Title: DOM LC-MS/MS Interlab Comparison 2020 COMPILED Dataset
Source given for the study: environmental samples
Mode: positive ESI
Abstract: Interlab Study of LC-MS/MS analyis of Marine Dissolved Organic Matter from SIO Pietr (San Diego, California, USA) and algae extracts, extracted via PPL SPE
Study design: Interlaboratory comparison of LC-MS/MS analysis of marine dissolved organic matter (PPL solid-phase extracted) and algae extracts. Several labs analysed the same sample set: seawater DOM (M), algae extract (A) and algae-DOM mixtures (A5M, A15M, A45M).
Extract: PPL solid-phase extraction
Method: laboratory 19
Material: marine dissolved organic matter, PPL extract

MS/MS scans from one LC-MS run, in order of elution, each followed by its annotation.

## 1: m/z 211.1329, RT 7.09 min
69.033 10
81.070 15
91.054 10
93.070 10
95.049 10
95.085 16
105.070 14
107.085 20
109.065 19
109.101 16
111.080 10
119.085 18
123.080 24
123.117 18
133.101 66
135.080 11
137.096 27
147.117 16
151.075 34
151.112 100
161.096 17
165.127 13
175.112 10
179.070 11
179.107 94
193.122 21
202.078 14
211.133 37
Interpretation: Composition C12H19O3+; not identified further. Estimated probability 1.00.
Peaks: 211.133 precursor; 193.122 C12H17O2+; 179.107 C11H15O2+; 175.112 C12H15O+; 165.127 C11H17O+; 161.096 C11H13O+; 151.112 C10H15O+; 151.075 C9H11O2+; 147.117 C11H15+; 137.096 C9H13O+; 135.080 C9H11O+; 133.101 C10H13+; 123.117 C9H15+; 119.085 C9H11+; 111.080 C7H11O+; 109.101 C8H13+; 109.065 C7H9O+; 107.085 C8H11+; 105.070 C8H9+; 95.085 C7H11+; 95.049 C6H7O+; 93.070 C7H9+; 91.054 C7H7+; 81.070 C6H9+; 69.033 C4H5O+

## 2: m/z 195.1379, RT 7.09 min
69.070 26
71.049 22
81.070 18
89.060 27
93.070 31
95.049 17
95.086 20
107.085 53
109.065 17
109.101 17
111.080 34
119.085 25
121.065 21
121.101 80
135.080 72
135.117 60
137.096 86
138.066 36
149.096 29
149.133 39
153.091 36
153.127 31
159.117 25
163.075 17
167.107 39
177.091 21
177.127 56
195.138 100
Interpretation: Composition C12H19O2+; not identified further. Estimated probability 1.00.
Peaks: 195.138 precursor; 177.127 C12H17O+; 167.107 C10H15O2+; 159.117 C12H15+; 153.127 C10H17O+; 153.091 C9H13O2+; 149.133 C11H17+; 149.096 C10H13O+; 137.096 C9H13O+; 135.117 C10H15+; 135.080 C9H11O+; 121.065 C8H9O+; 119.085 C9H11+; 111.080 C7H11O+; 109.101 C8H13+; 109.065 C7H9O+; 107.085 C8H11+; 95.086 C7H11+; 95.049 C6H7O+; 93.070 C7H9+; 81.070 C6H9+; 71.049 C4H7O+; 69.070 C5H9+

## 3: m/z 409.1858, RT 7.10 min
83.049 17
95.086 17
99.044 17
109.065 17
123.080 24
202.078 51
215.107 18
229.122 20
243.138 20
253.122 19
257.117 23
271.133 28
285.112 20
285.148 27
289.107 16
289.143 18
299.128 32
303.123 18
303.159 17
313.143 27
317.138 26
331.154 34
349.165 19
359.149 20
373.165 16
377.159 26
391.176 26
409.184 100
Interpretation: Likely formula C21H28O8 ([M+H]+, ion C21H29O8+). Estimated probability 0.94.
Peaks: 409.184 precursor; 391.176 C21H27O7+; 377.159 C20H25O7+; 373.165 C21H25O6+; 359.149 C20H23O6+; 349.165 C19H25O6+; 331.154 C19H23O5+; 317.138 C18H21O5+; 313.143 C19H21O4+; 303.159 C18H23O4+; 303.123 C17H19O5+; 299.128 C18H19O4+; 289.143 C17H21O4+; 289.107 C16H17O5+; 285.148 C18H21O3+; 271.133 C17H19O3+; 257.117 C16H17O3+; 243.138 C16H19O2+; 229.122 C15H17O2+; 215.107 C14H15O2+; 109.065 C7H9O+; 99.044 C5H7O2+; 95.086 C7H11+; 83.049 C5H7O+

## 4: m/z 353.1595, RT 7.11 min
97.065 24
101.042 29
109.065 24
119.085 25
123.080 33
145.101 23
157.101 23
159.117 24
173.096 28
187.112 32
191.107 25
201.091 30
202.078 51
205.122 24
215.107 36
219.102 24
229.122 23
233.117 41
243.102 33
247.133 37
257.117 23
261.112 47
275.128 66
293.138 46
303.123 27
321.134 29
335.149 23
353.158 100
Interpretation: Likely formula C18H24O7 ([M+H]+, ion C18H25O7+). Estimated probability 0.85.
Peaks: 353.158 precursor; 335.149 C18H23O6+; 321.134 C17H21O6+; 303.123 C17H19O5+; 293.138 C16H21O5+; 275.128 C16H19O4+; 261.112 C15H17O4+; 257.117 C16H17O3+; 247.133 C15H19O3+; 243.102 C15H15O3+; 233.117 C14H17O3+; 229.122 C15H17O2+; 219.102 C13H15O3+; 215.107 C14H15O2+; 205.122 C13H17O2+; 201.091 C13H13O2+; 191.107 C12H15O2+; 187.112 C13H15O+; 173.096 C12H13O+; 159.117 C12H15+; 157.101 C12H13+; 145.101 C11H13+; 119.085 C9H11+; 109.065 C7H9O+; 97.065 C6H9O+

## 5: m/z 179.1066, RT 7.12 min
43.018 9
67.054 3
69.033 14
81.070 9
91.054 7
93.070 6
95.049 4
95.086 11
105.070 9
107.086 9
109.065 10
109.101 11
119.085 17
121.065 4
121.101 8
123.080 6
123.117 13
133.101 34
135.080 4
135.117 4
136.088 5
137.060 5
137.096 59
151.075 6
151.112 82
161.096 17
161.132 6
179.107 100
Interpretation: Composition C11H15O2+; not identified further. Estimated probability 1.00.
Peaks: 179.107 precursor; 161.096 C11H13O+; 151.112 C10H15O+; 151.075 C9H11O2+; 137.096 C9H13O+; 137.060 C8H9O2+; 135.117 C10H15+; 135.080 C9H11O+; 133.101 C10H13+; 123.117 C9H15+; 121.065 C8H9O+; 119.085 C9H11+; 109.101 C8H13+; 109.065 C7H9O+; 107.086 C8H11+; 105.070 C8H9+; 95.086 C7H11+; 95.049 C6H7O+; 93.070 C7H9+; 91.054 C7H7+; 81.070 C6H9+; 69.033 C4H5O+; 43.018 C2H3O+

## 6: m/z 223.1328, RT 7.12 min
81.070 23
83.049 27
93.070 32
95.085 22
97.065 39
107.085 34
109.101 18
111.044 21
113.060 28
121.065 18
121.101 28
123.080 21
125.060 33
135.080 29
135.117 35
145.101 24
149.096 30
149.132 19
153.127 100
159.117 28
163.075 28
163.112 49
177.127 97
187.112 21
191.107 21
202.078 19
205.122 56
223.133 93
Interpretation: Composition C13H19O3+; not identified further. Estimated probability 0.99.
Peaks: 223.133 precursor; 205.122 C13H17O2+; 191.107 C12H15O2+; 187.112 C13H15O+; 177.127 C12H17O+; 163.112 C11H15O+; 163.075 C10H11O2+; 159.117 C12H15+; 153.127 C10H17O+; 149.132 C11H17+; 149.096 C10H13O+; 145.101 C11H13+; 135.117 C10H15+; 135.080 C9H11O+; 125.060 C7H9O2+; 121.065 C8H9O+; 113.060 C6H9O2+; 111.044 C6H7O2+; 109.101 C8H13+; 107.085 C8H11+; 97.065 C6H9O+; 95.085 C7H11+; 93.070 C7H9+; 83.049 C5H7O+; 81.070 C6H9+

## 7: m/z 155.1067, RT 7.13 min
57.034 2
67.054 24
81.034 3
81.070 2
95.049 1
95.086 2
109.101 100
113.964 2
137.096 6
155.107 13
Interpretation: Likely formula C9H14O2 ([M+H]+, ion C9H15O2+). Estimated probability 0.91.
Peaks: 155.107 precursor; 137.096 C9H13O+; 109.101 C8H13+; 67.054 C5H7+

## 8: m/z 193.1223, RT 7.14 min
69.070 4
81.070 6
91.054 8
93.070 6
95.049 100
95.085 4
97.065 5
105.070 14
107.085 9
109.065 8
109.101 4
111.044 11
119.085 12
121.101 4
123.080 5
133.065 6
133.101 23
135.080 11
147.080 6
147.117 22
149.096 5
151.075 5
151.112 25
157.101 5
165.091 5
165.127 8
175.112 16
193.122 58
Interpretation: Composition C12H17O2+; not identified further. Estimated probability 1.00.
Peaks: 193.122 precursor; 175.112 C12H15O+; 165.127 C11H17O+; 165.091 C10H13O2+; 157.101 C12H13+; 151.112 C10H15O+; 151.075 C9H11O2+; 149.096 C10H13O+; 147.117 C11H15+; 147.080 C10H11O+; 135.080 C9H11O+; 133.101 C10H13+; 133.065 C9H9O+; 119.085 C9H11+; 111.044 C6H7O2+; 109.101 C8H13+; 109.065 C7H9O+; 107.085 C8H11+; 105.070 C8H9+; 97.065 C6H9O+; 95.085 C7H11+; 95.049 C6H7O+; 93.070 C7H9+; 91.054 C7H7+; 81.070 C6H9+
